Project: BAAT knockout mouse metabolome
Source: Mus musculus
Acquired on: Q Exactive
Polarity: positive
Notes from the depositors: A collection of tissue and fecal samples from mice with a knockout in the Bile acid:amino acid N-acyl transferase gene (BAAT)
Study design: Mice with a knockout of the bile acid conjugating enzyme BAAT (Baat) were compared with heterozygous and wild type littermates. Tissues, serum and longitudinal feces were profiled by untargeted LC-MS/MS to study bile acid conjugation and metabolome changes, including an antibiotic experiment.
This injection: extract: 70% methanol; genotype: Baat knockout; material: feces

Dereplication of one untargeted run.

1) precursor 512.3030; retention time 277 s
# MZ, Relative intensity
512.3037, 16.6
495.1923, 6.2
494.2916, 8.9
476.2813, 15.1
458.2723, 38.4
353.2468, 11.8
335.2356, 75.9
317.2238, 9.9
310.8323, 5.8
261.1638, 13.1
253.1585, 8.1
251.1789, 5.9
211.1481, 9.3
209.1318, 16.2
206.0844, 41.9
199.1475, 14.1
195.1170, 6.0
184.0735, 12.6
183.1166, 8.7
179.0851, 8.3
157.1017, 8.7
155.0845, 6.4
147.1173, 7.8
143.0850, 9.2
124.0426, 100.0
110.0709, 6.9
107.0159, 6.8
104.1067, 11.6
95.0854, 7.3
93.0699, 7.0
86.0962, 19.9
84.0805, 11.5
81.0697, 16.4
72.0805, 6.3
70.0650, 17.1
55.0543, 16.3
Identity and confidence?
Tentative composition C27H46NO6S+. Likely class: Steroids and steroid derivatives.
Possible structures for C27H45NO6S [M+H]+ (probability): CC(CCC(=O)NCCS(C)(=O)=O)C1CCC2C3C(=O)CC4CC(O)CCC4(C)C3CC(O)C12C (in silico) (21%); something else (79%)

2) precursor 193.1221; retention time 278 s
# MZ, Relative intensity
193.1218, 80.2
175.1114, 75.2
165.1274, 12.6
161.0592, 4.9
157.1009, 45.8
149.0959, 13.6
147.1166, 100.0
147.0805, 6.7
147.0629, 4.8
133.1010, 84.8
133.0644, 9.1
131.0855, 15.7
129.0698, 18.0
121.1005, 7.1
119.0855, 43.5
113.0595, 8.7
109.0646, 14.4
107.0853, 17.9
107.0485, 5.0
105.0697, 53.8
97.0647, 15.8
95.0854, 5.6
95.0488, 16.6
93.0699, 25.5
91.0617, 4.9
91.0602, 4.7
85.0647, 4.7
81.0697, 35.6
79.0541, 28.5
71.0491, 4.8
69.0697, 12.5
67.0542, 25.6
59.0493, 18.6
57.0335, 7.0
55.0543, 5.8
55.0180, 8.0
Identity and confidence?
Composition C12H17O2+; not identified further.

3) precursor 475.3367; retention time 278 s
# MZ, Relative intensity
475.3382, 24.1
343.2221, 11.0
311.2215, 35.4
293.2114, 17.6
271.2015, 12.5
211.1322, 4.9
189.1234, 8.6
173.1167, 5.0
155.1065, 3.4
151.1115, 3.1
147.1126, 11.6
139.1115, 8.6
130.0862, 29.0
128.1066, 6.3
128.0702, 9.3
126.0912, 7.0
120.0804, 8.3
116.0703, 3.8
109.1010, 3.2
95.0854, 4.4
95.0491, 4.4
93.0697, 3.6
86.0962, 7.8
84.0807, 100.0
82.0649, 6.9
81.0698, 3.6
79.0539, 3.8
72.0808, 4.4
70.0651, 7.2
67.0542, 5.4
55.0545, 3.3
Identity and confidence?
Tentative composition C24H47N2O7+.
